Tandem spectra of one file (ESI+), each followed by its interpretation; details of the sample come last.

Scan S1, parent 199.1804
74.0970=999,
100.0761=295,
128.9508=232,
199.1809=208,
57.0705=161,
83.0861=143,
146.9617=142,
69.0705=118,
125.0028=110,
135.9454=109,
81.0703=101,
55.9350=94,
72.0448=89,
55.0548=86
Likely formula C11H22N2O ([M+H]+, ion C11H23N2O+). Class: Organic carbonic acids and derivatives. (p = 0.92). tR 5.4 min.
Peaks: 55.0548 C4H7+ | 57.0705 C4H9+ | 69.0705 C5H9+ | 72.0448 C3H6NO+ | 74.0970 C4H12N+ | 81.0703 C6H9+ | 83.0861 C6H11+ | 100.0761 C5H10NO+ (loss of C6H13N) | 199.1809 precursor
Chance of each structure for C11H22N2O [M+H]+: 3-cyclohexyl-1,1-diethylurea, CCN(CC)C(=O)NC1CCCCC1: 45% | other: 55%

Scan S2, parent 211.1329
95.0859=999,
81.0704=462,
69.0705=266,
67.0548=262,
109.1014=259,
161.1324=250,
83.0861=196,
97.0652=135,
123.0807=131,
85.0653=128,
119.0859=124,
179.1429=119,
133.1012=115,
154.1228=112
Composition C12H19O3+; not identified further. (p = 0.97). tR 5.4 min.
Peaks: 67.0548 C5H7+ | 69.0705 C5H9+ | 81.0704 C6H9+ | 83.0861 C6H11+ | 85.0653 C5H9O+ | 95.0859 C7H11+ | 97.0652 C6H9O+ | 109.1014 C8H13+ | 119.0859 C9H11+ (loss of C3H8O3) | 123.0807 C8H11O+ (loss of C4H8O2) | 133.1012 C10H13+ (loss of C2H6O3)

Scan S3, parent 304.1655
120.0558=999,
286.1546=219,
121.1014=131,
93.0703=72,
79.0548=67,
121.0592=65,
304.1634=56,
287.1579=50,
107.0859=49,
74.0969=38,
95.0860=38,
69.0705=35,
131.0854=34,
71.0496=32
Likely formula C16H21N3O3 ([M+H]+, ion C16H22N3O3+). (p = 0.97). tR 5.1 min.
Peaks: 79.0548 C6H7+ | 93.0703 C7H9+ | 107.0859 C8H11+ | 120.0558 C6H6N3+ | 121.1014 C9H13+ | 304.1634 precursor

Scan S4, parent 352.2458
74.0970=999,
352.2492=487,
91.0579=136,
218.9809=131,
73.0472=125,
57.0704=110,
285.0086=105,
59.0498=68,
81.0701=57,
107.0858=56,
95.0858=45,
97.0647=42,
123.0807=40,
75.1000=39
Composition C18H35NNaO4+; not identified further. This ion alone may not settle the call. (p = 0.97). tR 5.4 min.
Peaks: 57.0704 C4H9+ | 59.0498 C3H7O+ | 74.0970 C4H12N+ | 81.0701 C6H9+ | 95.0858 C7H11+ | 97.0647 C6H9O+ | 107.0858 C8H11+ | 123.0807 C8H11O+ | 352.2492 precursor

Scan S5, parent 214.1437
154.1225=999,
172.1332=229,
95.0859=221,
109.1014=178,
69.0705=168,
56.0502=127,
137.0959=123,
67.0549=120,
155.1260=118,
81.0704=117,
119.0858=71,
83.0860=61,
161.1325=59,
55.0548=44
Composition C11H20NO3+; not identified further. (p = 0.99). tR 5.5 min.
Peaks: 55.0548 C4H7+ | 56.0502 C3H6N+ | 67.0549 C5H7+ | 69.0705 C5H9+ | 81.0704 C6H9+ | 83.0860 C6H11+ | 95.0859 C7H11+ | 109.1014 C8H13+ | 119.0858 C9H11+ (loss of C2H9NO3) | 137.0959 C9H13O+ (loss of C2H7NO2) | 154.1225 C9H16NO+ (loss of C2H4O2) | 172.1332 C9H18NO2+ (loss of C2H2O)

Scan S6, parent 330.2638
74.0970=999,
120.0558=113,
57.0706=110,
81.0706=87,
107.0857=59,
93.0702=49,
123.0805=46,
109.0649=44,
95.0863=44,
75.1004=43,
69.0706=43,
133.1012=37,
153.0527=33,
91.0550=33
Composition C18H36NO4+; not identified further. (p = 0.99). tR 5.4 min.
Peaks: 57.0706 C4H9+ | 69.0706 C5H9+ | 81.0706 C6H9+ | 93.0702 C7H9+ | 95.0863 C7H11+ | 107.0857 C8H11+ | 109.0649 C7H9O+ | 123.0805 C8H11O+

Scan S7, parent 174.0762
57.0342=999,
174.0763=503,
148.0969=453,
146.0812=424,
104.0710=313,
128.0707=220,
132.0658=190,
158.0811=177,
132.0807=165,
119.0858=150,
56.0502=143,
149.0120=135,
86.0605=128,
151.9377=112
Composition C7H12NO4+; not identified further. (p = 0.98). tR 5.0 min.
Peaks: 56.0502 C3H6N+ | 57.0342 C3H5O+ | 86.0605 C4H8NO+ (loss of C3H4O3) | 104.0710 C4H10NO2+ (loss of C3H2O2) | 128.0707 C6H10NO2+ (loss of CH2O2) | 132.0658 C5H10NO3+ (loss of C2H2O) | 146.0812 C6H12NO3+ (loss of CO) | 174.0763 precursor

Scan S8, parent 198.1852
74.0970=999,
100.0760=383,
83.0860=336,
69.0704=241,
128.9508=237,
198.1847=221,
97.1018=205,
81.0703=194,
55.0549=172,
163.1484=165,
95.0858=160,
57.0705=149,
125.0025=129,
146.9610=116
Composition C12H24NO+; not identified further. (p = 1.00). tR 5.5 min.
Peaks: 55.0549 C4H7+ | 57.0705 C4H9+ | 69.0704 C5H9+ | 74.0970 C4H12N+ | 81.0703 C6H9+ | 83.0860 C6H11+ | 95.0858 C7H11+ | 97.1018 C7H13+ | 100.0760 C5H10NO+ (loss of C7H14) | 163.1484 C12H19+ (loss of H2O + NH3) | 198.1847 precursor

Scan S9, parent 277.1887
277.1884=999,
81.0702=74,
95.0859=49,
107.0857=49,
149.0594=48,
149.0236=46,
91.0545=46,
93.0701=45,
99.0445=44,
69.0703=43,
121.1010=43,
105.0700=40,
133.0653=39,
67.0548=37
Composition C14H26N2NaO2+; not identified further. This ion alone may not settle the call. (p = 0.94). tR 5.0 min.
Peaks: 67.0548 C5H7+ | 69.0703 C5H9+ | 81.0702 C6H9+ | 91.0545 C7H7+ | 93.0701 C7H9+ | 95.0859 C7H11+ | 99.0445 C5H7O2+ | 105.0700 C8H9+ | 107.0857 C8H11+ | 121.1010 C9H13+ | 133.0653 C9H9O+ | 149.0594 C9H9O2+ | 277.1884 precursor

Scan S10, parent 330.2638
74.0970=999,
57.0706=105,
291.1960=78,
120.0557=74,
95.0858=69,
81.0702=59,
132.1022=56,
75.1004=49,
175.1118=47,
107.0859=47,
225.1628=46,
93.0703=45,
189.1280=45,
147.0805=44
Composition C18H36NO4+; not identified further. (p = 0.99). tR 5.1 min.
Peaks: 57.0706 C4H9+ | 81.0702 C6H9+ | 93.0703 C7H9+ | 95.0858 C7H11+ | 107.0859 C8H11+ | 147.0805 C10H11O+ | 175.1118 C12H15O+

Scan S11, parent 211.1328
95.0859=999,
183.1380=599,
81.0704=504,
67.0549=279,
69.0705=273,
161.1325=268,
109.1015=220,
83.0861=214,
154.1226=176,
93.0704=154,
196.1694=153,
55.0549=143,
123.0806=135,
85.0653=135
Composition C12H19O3+; not identified further. (p = 1.00). tR 5.2 min.
Peaks: 55.0549 C4H7+ | 67.0549 C5H7+ | 69.0705 C5H9+ | 81.0704 C6H9+ | 83.0861 C6H11+ | 85.0653 C5H9O+ | 93.0704 C7H9+ | 95.0859 C7H11+ | 109.1015 C8H13+ | 123.0806 C8H11O+ (loss of C4H8O2) | 183.1380 C11H19O2+ (loss of CO)

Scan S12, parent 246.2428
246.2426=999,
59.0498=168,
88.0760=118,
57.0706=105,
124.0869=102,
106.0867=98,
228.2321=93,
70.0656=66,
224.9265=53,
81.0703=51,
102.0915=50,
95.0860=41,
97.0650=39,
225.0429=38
Composition C14H32NO2+; not identified further. (p = 1.00). tR 5.5 min.
Peaks: 57.0706 C4H9+ | 59.0498 C3H7O+ | 81.0703 C6H9+ | 95.0860 C7H11+ | 97.0650 C6H9O+ | 228.2321 C14H30NO+ (loss of H2O) | 246.2426 precursor

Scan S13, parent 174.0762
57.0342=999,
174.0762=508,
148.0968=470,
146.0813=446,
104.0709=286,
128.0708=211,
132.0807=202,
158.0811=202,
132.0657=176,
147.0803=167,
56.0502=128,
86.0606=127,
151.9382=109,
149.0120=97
Composition C7H12NO4+; not identified further. (p = 0.98). tR 5.2 min.
Peaks: 56.0502 C3H6N+ | 57.0342 C3H5O+ | 86.0606 C4H8NO+ (loss of C3H4O3) | 104.0709 C4H10NO2+ (loss of C3H2O2) | 128.0708 C6H10NO2+ (loss of CH2O2) | 132.0657 C5H10NO3+ (loss of C2H2O) | 146.0813 C6H12NO3+ (loss of CO) | 174.0762 precursor

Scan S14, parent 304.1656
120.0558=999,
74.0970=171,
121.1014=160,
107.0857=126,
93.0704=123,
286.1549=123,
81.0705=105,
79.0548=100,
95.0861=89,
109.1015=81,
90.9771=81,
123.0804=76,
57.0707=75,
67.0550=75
Likely formula C16H21N3O3 ([M+H]+, ion C16H22N3O3+). (p = 0.94). tR 5.3 min.
Peaks: 57.0707 C4H9+ | 67.0550 C5H7+ | 74.0970 C4H12N+ | 79.0548 C6H7+ | 81.0705 C6H9+ | 93.0704 C7H9+ | 95.0861 C7H11+ | 107.0857 C8H11+ | 109.1015 C8H13+ | 120.0558 C6H6N3+ | 121.1014 C9H13+ | 123.0804 C8H11O+

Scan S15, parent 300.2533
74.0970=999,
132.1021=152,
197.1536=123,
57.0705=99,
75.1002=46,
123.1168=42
Composition C17H34NO3+; not identified further. (p = 1.00). tR 5.2 min.
Peaks: 57.0705 C4H9+ | 74.0970 C4H12N+ | 123.1168 C9H15+ | 132.1021 C6H14NO2+ | 197.1536 C12H21O2+

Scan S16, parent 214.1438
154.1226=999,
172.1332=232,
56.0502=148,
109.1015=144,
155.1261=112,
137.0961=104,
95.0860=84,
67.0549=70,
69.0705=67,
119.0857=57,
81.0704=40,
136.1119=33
Composition C11H20NO3+; not identified further. (p = 0.99). tR 4.9 min.
Peaks: 56.0502 C3H6N+ | 67.0549 C5H7+ | 69.0705 C5H9+ | 95.0860 C7H11+ | 109.1015 C8H13+ | 119.0857 C9H11+ (loss of C2H9NO3) | 137.0961 C9H13O+ (loss of C2H7NO2) | 154.1226 C9H16NO+ (loss of C2H4O2) | 172.1332 C9H18NO2+ (loss of C2H2O)

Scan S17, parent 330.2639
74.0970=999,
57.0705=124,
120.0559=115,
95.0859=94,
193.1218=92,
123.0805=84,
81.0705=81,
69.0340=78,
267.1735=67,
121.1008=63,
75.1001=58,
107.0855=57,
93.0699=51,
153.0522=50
Composition C18H36NO4+; not identified further. (p = 0.99). tR 5.3 min.
Peaks: 57.0705 C4H9+ | 69.0340 C4H5O+ | 81.0705 C6H9+ | 93.0699 C7H9+ | 95.0859 C7H11+ | 107.0855 C8H11+ | 121.1008 C9H13+ | 123.0805 C8H11O+

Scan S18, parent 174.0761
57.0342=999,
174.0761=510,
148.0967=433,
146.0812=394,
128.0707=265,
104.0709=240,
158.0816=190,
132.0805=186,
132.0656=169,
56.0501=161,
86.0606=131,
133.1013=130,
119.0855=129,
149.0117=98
Composition C7H12NO4+; not identified further. (p = 0.98). tR 5.1 min.
Peaks: 56.0501 C3H6N+ | 57.0342 C3H5O+ | 86.0606 C4H8NO+ (loss of C3H4O3) | 104.0709 C4H10NO2+ (loss of C3H2O2) | 128.0707 C6H10NO2+ (loss of CH2O2) | 132.0656 C5H10NO3+ (loss of C2H2O) | 146.0812 C6H12NO3+ (loss of CO) | 174.0761 precursor

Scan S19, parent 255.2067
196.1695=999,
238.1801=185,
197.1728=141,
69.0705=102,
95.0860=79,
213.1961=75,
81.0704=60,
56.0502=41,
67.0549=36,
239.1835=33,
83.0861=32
Composition C14H27N2O2+; not identified further. (p = 0.96). tR 5.0 min.
Peaks: 56.0502 C3H6N+ | 69.0705 C5H9+ | 81.0704 C6H9+ | 95.0860 C7H11+ | 196.1695 C12H22NO+ (loss of C2H5NO) | 213.1961 C12H25N2O+ (loss of C2H2O) | 238.1801 C14H24NO2+ (loss of NH3)

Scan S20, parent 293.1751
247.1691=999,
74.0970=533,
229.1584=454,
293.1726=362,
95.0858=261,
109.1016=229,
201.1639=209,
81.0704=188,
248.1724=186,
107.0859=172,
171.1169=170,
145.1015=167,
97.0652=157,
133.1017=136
Likely formula C17H24O4 ([M+H]+, ion C17H25O4+). (p = 0.94). tR 4.9 min.
Peaks: 81.0704 C6H9+ | 95.0858 C7H11+ | 97.0652 C6H9O+ | 107.0859 C8H11+ | 109.1016 C8H13+ | 133.1017 C10H13+ | 145.1015 C11H13+ | 171.1169 C13H15+ | 201.1639 C15H21+ (loss of C2H4O4) | 247.1691 C16H23O2+ (loss of CH2O2) | 293.1726 precursor
Chance of each structure for C17H24O4 [M+H]+: Aquilarabietic acid K, CC1(C(=O)O)CCCC2(C)C3CCC(=O)CC3C(=O)CC12: 40% | CC1(C(=O)O)CCCC2(C)C1CCC13OC1C(=O)CCC23: 6% | CC1(C(=O)O)CCCC2(C)C1CCC1=CC(=O)CCC12O: 5% | other: 49%

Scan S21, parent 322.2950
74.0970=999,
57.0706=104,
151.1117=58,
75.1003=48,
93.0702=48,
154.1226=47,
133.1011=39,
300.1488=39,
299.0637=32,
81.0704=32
Not annotated. tR 5.5 min.

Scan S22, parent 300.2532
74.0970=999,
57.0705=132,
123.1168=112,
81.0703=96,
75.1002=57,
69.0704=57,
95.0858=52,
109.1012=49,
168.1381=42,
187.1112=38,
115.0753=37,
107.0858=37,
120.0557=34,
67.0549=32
Composition C17H34NO3+; not identified further. (p = 1.00). tR 5.5 min.
Peaks: 57.0705 C4H9+ | 69.0704 C5H9+ | 74.0970 C4H12N+ | 81.0703 C6H9+ | 95.0858 C7H11+ | 109.1012 C8H13+ | 123.1168 C9H15+ | 168.1381 C10H18NO+

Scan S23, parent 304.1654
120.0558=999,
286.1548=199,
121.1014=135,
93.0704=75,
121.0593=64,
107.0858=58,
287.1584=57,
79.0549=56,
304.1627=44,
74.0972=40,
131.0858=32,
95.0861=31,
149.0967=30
Likely formula C16H21N3O3 ([M+H]+, ion C16H22N3O3+). (p = 0.97). tR 5.0 min.
Peaks: 79.0549 C6H7+ | 93.0704 C7H9+ | 107.0858 C8H11+ | 120.0558 C6H6N3+ | 121.1014 C9H13+

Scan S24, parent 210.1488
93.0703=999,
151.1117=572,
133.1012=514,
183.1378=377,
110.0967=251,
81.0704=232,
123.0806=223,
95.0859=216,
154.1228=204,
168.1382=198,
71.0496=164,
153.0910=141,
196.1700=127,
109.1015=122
Composition C12H20NO2+; not identified further. (p = 0.96). tR 5.2 min.
Peaks: 71.0496 C4H7O+ | 81.0704 C6H9+ | 93.0703 C7H9+ | 95.0859 C7H11+ | 109.1015 C8H13+ | 110.0967 C7H12N+ | 123.0806 C8H11O+ (loss of C4H9NO) | 133.1012 C10H13+ (loss of C2H7NO2) | 151.1117 C10H15O+ (loss of C2H5NO) | 153.0910 C9H13O2+ (loss of C3H7N) | 154.1228 C9H16NO+ (loss of C3H4O) | 168.1382 C10H18NO+ (loss of C2H2O) | 183.1378 C11H19O2+ (loss of HCN)

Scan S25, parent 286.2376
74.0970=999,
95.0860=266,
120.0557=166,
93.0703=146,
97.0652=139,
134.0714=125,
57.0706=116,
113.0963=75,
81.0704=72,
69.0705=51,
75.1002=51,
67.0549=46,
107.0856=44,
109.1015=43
Composition C16H32NO3+; not identified further. (p = 1.00). tR 5.0 min.
Peaks: 57.0706 C4H9+ | 67.0549 C5H7+ | 69.0705 C5H9+ | 81.0704 C6H9+ | 93.0703 C7H9+ | 95.0860 C7H11+ | 97.0652 C6H9O+ | 107.0856 C8H11+ | 109.1015 C8H13+ | 113.0963 C7H13O+

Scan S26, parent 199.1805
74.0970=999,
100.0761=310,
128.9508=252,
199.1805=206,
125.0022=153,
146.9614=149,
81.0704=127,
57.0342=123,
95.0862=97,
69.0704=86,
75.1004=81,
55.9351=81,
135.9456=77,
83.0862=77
Likely formula C11H22N2O ([M+H]+, ion C11H23N2O+). Class: Organic carbonic acids and derivatives. (p = 0.93). tR 5.3 min.
Peaks: 57.0342 C3H5O+ | 69.0704 C5H9+ | 74.0970 C4H12N+ | 81.0704 C6H9+ | 83.0862 C6H11+ | 95.0862 C7H11+ | 100.0761 C5H10NO+ (loss of C6H13N) | 199.1805 precursor
Chance of each structure for C11H22N2O [M+H]+: 3-cyclohexyl-1,1-diethylurea, CCN(CC)C(=O)NC1CCCCC1: 45% | other: 55%

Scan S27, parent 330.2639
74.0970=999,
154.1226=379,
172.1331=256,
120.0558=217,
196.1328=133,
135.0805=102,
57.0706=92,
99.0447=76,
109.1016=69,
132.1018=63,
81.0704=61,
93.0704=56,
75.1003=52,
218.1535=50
Composition C18H36NO4+; not identified further. (p = 0.99). tR 5.0 min.
Peaks: 57.0706 C4H9+ | 81.0704 C6H9+ | 93.0704 C7H9+ | 99.0447 C5H7O2+ | 109.1016 C8H13+ | 135.0805 C9H11O+ | 154.1226 C9H16NO+ | 172.1331 C9H18NO2+

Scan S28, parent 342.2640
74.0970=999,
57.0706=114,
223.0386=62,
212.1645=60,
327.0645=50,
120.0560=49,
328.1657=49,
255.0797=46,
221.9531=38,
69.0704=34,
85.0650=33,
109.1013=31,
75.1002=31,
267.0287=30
Composition C19H36NO4+; not identified further. (p = 0.97). tR 5.4 min.
Peaks: 57.0706 C4H9+ | 74.0970 C4H12N+ | 212.1645 C12H22NO2+

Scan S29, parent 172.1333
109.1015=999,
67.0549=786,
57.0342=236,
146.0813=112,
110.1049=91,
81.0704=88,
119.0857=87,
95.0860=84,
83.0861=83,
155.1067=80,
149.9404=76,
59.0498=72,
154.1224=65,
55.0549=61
Composition C9H18NO2+; not identified further. (p = 1.00). tR 4.9 min.
Peaks: 55.0549 C4H7+ | 57.0342 C3H5O+ | 59.0498 C3H7O+ | 67.0549 C5H7+ | 81.0704 C6H9+ (loss of C3H9NO2) | 83.0861 C6H11+ (loss of C3H7NO2) | 95.0860 C7H11+ (loss of C2H7NO2) | 109.1015 C8H13+ (loss of CH5NO2) | 119.0857 C9H11+ (loss of 2 H2O + NH3) | 154.1224 C9H16NO+ (loss of H2O) | 155.1067 C9H15O2+ (loss of NH3)

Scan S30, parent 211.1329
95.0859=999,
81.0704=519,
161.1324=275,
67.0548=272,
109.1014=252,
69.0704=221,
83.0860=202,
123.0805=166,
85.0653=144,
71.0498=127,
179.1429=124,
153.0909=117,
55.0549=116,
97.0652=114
Composition C12H19O3+; not identified further. (p = 1.00). tR 5.1 min.
Peaks: 55.0549 C4H7+ | 67.0548 C5H7+ | 69.0704 C5H9+ | 71.0498 C4H7O+ | 81.0704 C6H9+ | 83.0860 C6H11+ | 85.0653 C5H9O+ | 95.0859 C7H11+ | 97.0652 C6H9O+ | 109.1014 C8H13+ | 123.0805 C8H11O+ (loss of C4H8O2) | 153.0909 C9H13O2+ (loss of C3H6O)

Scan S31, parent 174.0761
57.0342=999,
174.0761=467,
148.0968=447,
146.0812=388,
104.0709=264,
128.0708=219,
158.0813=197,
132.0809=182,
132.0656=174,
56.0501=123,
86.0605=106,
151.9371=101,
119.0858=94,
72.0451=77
Composition C7H12NO4+; not identified further. (p = 0.98). tR 5.4 min.
Peaks: 56.0501 C3H6N+ | 57.0342 C3H5O+ | 72.0451 C3H6NO+ | 86.0605 C4H8NO+ (loss of C3H4O3) | 104.0709 C4H10NO2+ (loss of C3H2O2) | 128.0708 C6H10NO2+ (loss of CH2O2) | 132.0656 C5H10NO3+ (loss of C2H2O) | 146.0812 C6H12NO3+ (loss of CO) | 174.0761 precursor

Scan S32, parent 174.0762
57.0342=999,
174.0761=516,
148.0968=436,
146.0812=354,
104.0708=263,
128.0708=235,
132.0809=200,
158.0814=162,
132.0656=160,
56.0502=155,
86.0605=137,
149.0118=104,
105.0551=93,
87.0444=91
Composition C7H12NO4+; not identified further. (p = 0.98). tR 5.4 min.
Peaks: 56.0502 C3H6N+ | 57.0342 C3H5O+ | 86.0605 C4H8NO+ (loss of C3H4O3) | 87.0444 C4H7O2+ (loss of C3H5NO2) | 104.0708 C4H10NO2+ (loss of C3H2O2) | 105.0551 C4H9O3+ (loss of C3H3NO) | 128.0708 C6H10NO2+ (loss of CH2O2) | 132.0656 C5H10NO3+ (loss of C2H2O) | 146.0812 C6H12NO3+ (loss of CO) | 174.0761 precursor

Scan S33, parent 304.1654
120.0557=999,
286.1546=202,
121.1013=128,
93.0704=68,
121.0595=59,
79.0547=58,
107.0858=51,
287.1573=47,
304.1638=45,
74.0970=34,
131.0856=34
Tentative composition C16H22N3O3+. (p = 0.74). tR 5.2 min.
Peaks: 79.0547 C6H7+ | 93.0704 C7H9+ | 107.0858 C8H11+ | 120.0557 C6H6N3+ | 121.1013 C9H13+ | 304.1638 precursor

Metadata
Source given for the study: environmental samples
Mass spectrometer: Q Exactive HF
Preparation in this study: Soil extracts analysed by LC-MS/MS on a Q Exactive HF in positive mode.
Method: positive mode LC-MS/MS, Q Exactive HF
Setting: forest
Material: forest soil
Data set: Tuebingen Forest Soil Meta-Metabolome
